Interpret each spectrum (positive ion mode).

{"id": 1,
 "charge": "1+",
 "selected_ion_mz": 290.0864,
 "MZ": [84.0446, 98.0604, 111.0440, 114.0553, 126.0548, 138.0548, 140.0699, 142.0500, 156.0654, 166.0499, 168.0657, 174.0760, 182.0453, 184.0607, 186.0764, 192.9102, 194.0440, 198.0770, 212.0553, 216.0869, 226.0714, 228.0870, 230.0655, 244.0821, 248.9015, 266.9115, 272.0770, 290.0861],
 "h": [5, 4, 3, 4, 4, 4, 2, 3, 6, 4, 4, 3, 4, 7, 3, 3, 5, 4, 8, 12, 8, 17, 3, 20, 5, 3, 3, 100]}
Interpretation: Best ion formula, uncertain: C11H16NO8+. Eluted at 1.2 min.
Peak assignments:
- 84.0446 = C4H6NO+
- 98.0604 = C5H8NO+
- 111.0440 = C6H7O2+
- 114.0553 = C5H8NO2+
- 126.0548 = C6H8NO2+
- 138.0548 = C7H8NO2+
- 140.0699 = C7H10NO2+
- 142.0500 = C6H8NO3+
- 156.0654 = C7H10NO3+
- 166.0499 = C8H8NO3+
- 168.0657 = C8H10NO3+
- 174.0760 = C7H12NO4+
- 182.0453 = C8H8NO4+
- 184.0607 = C8H10NO4+
- 186.0764 = C8H12NO4+
- 194.0440 = C9H8NO4+
- 198.0770 = C9H12NO4+
- 212.0553 = C9H10NO5+
- 216.0869 = C9H14NO5+
- 226.0714 = C10H12NO5+
- 228.0870 = C10H14NO5+
- 230.0655 = C9H12NO6+
- 244.0821 = C10H14NO6+
- 272.0770 = C11H14NO7+
- 290.0861 = C11H16NO8+ (precursor)

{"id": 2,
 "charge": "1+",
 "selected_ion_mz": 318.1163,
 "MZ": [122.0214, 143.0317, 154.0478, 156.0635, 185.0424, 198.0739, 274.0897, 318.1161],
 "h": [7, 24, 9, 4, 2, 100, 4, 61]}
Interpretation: C11H21NNaO8+; most likely C11H21NO8 as [M+Na]+. No structure assigned. Eluted at 1.3 min.
Peak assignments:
- 122.0214 = C4H5NNaO2+
- 143.0317 = C4H8NaO4+
- 154.0478 = C5H9NNaO3+
- 156.0635 = C5H11NNaO3+
- 198.0739 = C7H13NNaO4+
- 274.0897 = C9H17NNaO7+
- 318.1161 = C11H21NNaO8+ (precursor)

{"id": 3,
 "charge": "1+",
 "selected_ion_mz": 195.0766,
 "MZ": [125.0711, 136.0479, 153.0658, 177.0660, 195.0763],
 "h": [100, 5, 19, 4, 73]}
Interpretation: Composition C9H11N2O3+; not identified further. Eluted at 1.3 min.
Peak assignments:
- 125.0711 = C6H9N2O+
- 153.0658 = C7H9N2O2+
- 177.0660 = C9H9N2O2+
- 195.0763 = C9H11N2O3+ (precursor)

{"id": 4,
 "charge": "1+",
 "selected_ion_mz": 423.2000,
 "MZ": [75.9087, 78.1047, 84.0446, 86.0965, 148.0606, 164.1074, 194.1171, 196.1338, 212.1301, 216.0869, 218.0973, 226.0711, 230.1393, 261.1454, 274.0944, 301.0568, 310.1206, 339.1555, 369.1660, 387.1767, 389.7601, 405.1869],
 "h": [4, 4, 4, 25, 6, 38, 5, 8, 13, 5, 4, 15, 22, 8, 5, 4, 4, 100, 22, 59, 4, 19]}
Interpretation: C17H31N2O10+; most likely C17H30N2O10 as [M+H]+. No structure assigned. Class: Carboxylic acids and derivatives. Eluted at 1.3 min.
Possible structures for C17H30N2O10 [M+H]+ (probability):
- CC(C)CC(NCC(=O)C(O)C(O)C(O)CO)C(=O)NC(CCC(=O)O)C(=O)O (in silico) 0.14
- N-Fructosyl isoleucylglutamate, CCC(C)C(NCC1(O)OCC(O)C(O)C1O)C(=O)NC(CCC(=O)O)C(=O)O 0.05
- CCC(C)C(NCC(=O)C(O)C(O)C(O)CO)C(=O)NC(CCC(=O)O)C(=O)O (in silico) 0.03
- something else 0.78
Peak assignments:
- 84.0446 = C4H6NO+
- 86.0965 = C5H12N+
- 148.0606 = C5H10NO4+
- 164.1074 = C10H14NO+
- 194.1171 = C11H16NO2+
- 196.1338 = C11H18NO2+
- 212.1301 = C14H16N2+•
- 216.0869 = C9H14NO5+
- 226.0711 = C10H12NO5+
- 230.1393 = C11H20NO4+
- 261.1454 = C11H21N2O5+
- 339.1555 = C16H23N2O6+
- 369.1660 = C17H25N2O7+
- 387.1767 = C17H27N2O8+
- 405.1869 = C17H29N2O9+

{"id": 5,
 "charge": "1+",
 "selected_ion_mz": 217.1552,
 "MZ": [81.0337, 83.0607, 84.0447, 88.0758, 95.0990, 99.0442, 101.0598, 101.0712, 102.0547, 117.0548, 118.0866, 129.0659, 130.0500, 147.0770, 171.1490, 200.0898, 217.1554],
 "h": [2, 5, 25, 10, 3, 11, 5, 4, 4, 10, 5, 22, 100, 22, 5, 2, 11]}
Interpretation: C10H21N2O3+; most likely C10H20N2O3 as [M+H]+. No structure assigned. Class: Carboxylic acids and derivatives. Eluted at 1.4 min.
Peak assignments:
- 83.0607 = C4H7N2+
- 84.0447 = C4H6NO+
- 88.0758 = C4H10NO+
- 99.0442 = C5H7O2+
- 101.0598 = C5H9O2+
- 101.0712 = C4H9N2O+
- 117.0548 = C5H9O3+
- 118.0866 = C5H12NO2+
- 129.0659 = C5H9N2O2+
- 130.0500 = C5H8NO3+
- 147.0770 = C5H11N2O3+
- 171.1490 = C9H19N2O+
- 217.1554 = C10H21N2O3+ (precursor)

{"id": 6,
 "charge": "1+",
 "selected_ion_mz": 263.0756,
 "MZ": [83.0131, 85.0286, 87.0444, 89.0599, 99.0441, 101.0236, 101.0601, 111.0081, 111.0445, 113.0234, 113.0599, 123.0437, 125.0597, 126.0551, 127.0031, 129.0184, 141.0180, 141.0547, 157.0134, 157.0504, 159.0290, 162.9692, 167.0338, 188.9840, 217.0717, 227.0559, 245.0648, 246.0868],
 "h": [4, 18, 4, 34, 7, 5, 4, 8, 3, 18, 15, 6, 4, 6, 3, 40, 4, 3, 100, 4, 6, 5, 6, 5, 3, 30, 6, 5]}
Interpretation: Composition C10H15O8+; not identified further. Eluted at 1.5 min.
Peak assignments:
- 85.0286 = C4H5O2+
- 87.0444 = C4H7O2+
- 89.0599 = C4H9O2+
- 99.0441 = C5H7O2+
- 101.0236 = C4H5O3+
- 101.0601 = C5H9O2+
- 111.0081 = C5H3O3+
- 113.0234 = C5H5O3+
- 113.0599 = C6H9O2+
- 123.0437 = C7H7O2+
- 125.0597 = C7H9O2+
- 129.0184 = C5H5O4+
- 157.0134 = C6H5O5+
- 159.0290 = C6H7O5+
- 167.0338 = C8H7O4+
- 227.0559 = C10H11O6+
- 245.0648 = C10H13O7+

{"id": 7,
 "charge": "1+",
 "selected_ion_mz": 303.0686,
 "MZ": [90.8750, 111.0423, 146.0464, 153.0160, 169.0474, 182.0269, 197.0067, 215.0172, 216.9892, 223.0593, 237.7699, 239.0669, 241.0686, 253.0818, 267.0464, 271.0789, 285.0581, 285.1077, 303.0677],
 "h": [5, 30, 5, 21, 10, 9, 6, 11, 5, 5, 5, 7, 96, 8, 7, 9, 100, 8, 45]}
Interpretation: C10H16NaO9+; most likely C10H16O9 as [M+Na]+. No structure assigned. Eluted at 1.5 min.
Peak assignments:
- 111.0423 = C4H8NaO2+
- 153.0160 = C5H6NaO4+
- 169.0474 = C6H10NaO4+
- 197.0067 = C6H6NaO6+
- 215.0172 = C6H8NaO7+
- 223.0593 = C9H12NaO5+
- 241.0686 = C9H14NaO6+
- 285.0581 = C10H14NaO8+
- 303.0677 = C10H16NaO9+ (precursor)

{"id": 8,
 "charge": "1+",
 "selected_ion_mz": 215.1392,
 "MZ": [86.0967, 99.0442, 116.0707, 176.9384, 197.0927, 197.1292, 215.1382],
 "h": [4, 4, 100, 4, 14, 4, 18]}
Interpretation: C10H19N2O3+; most likely C10H18N2O3 as [M+H]+. No structure assigned. Class: Carboxylic acids and derivatives. Eluted at 1.5 min.
Peak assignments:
- 86.0967 = C5H12N+
- 116.0707 = C5H10NO2+
- 215.1382 = C10H19N2O3+ (precursor)

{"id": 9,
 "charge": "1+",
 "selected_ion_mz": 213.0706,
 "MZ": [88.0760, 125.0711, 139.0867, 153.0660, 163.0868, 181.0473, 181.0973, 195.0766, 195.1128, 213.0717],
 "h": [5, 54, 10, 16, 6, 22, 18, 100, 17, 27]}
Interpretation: No annotation. Eluted at 1.6 min.

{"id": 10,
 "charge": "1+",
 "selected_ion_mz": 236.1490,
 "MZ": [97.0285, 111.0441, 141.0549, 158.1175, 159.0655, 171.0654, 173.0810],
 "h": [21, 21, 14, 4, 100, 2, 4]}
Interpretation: Composition C10H22NO5+; not identified further. Eluted at 1.6 min.
Peak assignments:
- 97.0285 = C5H5O2+
- 111.0441 = C6H7O2+
- 141.0549 = C7H9O3+
- 159.0655 = C7H11O4+
- 173.0810 = C8H13O4+

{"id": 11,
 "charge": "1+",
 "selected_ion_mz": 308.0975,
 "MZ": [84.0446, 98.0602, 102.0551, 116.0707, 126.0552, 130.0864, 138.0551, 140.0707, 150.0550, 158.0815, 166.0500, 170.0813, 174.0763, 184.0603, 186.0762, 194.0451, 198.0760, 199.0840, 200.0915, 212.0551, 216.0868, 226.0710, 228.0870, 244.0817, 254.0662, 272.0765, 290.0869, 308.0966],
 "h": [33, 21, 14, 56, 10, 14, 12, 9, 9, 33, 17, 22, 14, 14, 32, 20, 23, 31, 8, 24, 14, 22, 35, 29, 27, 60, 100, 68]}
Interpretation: Composition C11H18NO9+; not identified further. Eluted at 1.6 min.
Peak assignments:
- 84.0446 = C4H6NO+
- 98.0602 = C5H8NO+
- 102.0551 = C4H8NO2+
- 116.0707 = C5H10NO2+
- 126.0552 = C6H8NO2+
- 130.0864 = C6H12NO2+
- 138.0551 = C7H8NO2+
- 140.0707 = C7H10NO2+
- 150.0550 = C8H8NO2+
- 158.0815 = C7H12NO3+
- 166.0500 = C8H8NO3+
- 170.0813 = C8H12NO3+
- 174.0763 = C7H12NO4+
- 184.0603 = C8H10NO4+
- 186.0762 = C8H12NO4+
- 194.0451 = C9H8NO4+
- 198.0760 = C9H12NO4+
- 199.0840 = C9H13NO4+•
- 200.0915 = C9H14NO4+
- 212.0551 = C9H10NO5+
- 216.0868 = C9H14NO5+
- 226.0710 = C10H12NO5+
- 228.0870 = C10H14NO5+
- 244.0817 = C10H14NO6+
- 254.0662 = C11H12NO6+
- 272.0765 = C11H14NO7+
- 290.0869 = C11H16NO8+
- 308.0966 = C11H18NO9+ (precursor)

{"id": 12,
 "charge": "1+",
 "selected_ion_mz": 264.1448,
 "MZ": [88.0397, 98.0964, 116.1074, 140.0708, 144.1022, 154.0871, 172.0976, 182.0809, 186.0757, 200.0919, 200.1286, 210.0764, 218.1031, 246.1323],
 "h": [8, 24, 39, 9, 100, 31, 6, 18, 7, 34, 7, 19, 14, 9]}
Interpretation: C11H22NO6+; most likely C11H21NO6 as [M+H]+. No structure assigned. Class: Carboxylic acids and derivatives. Eluted at 1.6 min.
Peak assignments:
- 88.0397 = C3H6NO2+
- 98.0964 = C6H12N+
- 116.1074 = C6H14NO+
- 140.0708 = C7H10NO2+
- 144.1022 = C7H14NO2+
- 154.0871 = C8H12NO2+
- 172.0976 = C8H14NO3+
- 182.0809 = C9H12NO3+
- 186.0757 = C8H12NO4+
- 200.0919 = C9H14NO4+
- 200.1286 = C10H18NO3+
- 218.1031 = C9H16NO5+

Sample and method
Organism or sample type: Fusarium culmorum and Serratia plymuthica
Instrument: Q-Exactive
Preparation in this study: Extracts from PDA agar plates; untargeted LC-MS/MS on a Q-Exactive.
Treatment: co-culture interaction zone
Medium: PDA agar
Dataset: Fusarium - Serratia Interaction
Tags: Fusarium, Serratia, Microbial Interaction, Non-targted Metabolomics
